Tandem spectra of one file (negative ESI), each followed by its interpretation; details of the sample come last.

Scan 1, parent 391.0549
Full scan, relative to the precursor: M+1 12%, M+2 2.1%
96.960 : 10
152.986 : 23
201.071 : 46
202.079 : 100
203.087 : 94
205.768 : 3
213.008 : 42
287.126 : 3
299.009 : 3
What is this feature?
Level 4: C13H17N2O10P | [M-H]-. Eluted at 345 s. Collision energy 40.
Assigned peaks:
  m/z 213.008 C7H6N2O4P-

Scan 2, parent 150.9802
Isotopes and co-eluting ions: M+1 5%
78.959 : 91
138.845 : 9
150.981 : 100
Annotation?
The ion is C3H4O5P-. Another ion of the same compound would help confirm this. Eluted at 350 s. Collision energy 30.
Assigned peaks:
  m/z 150.981 C3H4O5P- (precursor)
  m/z 78.959 O3P- (C3H4O2 lost)

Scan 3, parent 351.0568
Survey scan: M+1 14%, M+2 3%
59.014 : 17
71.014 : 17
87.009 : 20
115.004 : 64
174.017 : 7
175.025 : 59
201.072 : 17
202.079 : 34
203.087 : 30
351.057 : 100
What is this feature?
The ion is C12H15O12-. Eluted at 346 s. Collision energy 40.
Assigned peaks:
  m/z 351.057 C12H15O12- (precursor)
  m/z 175.025 C6H7O6-
  m/z 174.017 C6H6O6-•
  m/z 115.004 C4H3O4-
  m/z 87.009 C3H3O3-
  m/z 71.014 C3H3O2-
  m/z 59.014 C2H3O2-

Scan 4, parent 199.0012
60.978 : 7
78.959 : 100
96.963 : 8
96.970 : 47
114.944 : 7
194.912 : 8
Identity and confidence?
Ion C4H8O7P-, likely [M-H]- of C4H9O7P; structure open. Eluted at 349 s. Collision energy 30.
Possible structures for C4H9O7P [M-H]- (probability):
  0.21 Erythrose 4-phosphate, O=CC(O)C(O)COP(=O)(O)O
  0.79 none of these
Assigned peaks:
  m/z 96.970 H2O4P-
  m/z 78.959 O3P-

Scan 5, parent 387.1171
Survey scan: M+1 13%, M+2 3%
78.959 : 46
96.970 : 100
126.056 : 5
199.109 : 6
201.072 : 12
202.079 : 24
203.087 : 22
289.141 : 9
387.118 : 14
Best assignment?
Ion C12H24N2O10P-, likely [M-H]- of C12H25N2O10P; structure open. Eluted at 352 s. Collision energy 40.
Assigned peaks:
  m/z 387.118 C12H24N2O10P- (precursor)
  m/z 289.141 C12H21N2O6- (H3PO4 lost)
  m/z 199.109 C9H15N2O3-
  m/z 126.056 C6H8NO2-
  m/z 96.970 H2O4P-
  m/z 78.959 O3P-

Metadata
MS platform: Thermo Orbitrap Exploris 120
Preparation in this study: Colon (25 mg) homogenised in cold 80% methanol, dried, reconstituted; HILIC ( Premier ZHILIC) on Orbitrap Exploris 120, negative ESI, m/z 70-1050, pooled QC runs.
Run type: pooled QC
Sample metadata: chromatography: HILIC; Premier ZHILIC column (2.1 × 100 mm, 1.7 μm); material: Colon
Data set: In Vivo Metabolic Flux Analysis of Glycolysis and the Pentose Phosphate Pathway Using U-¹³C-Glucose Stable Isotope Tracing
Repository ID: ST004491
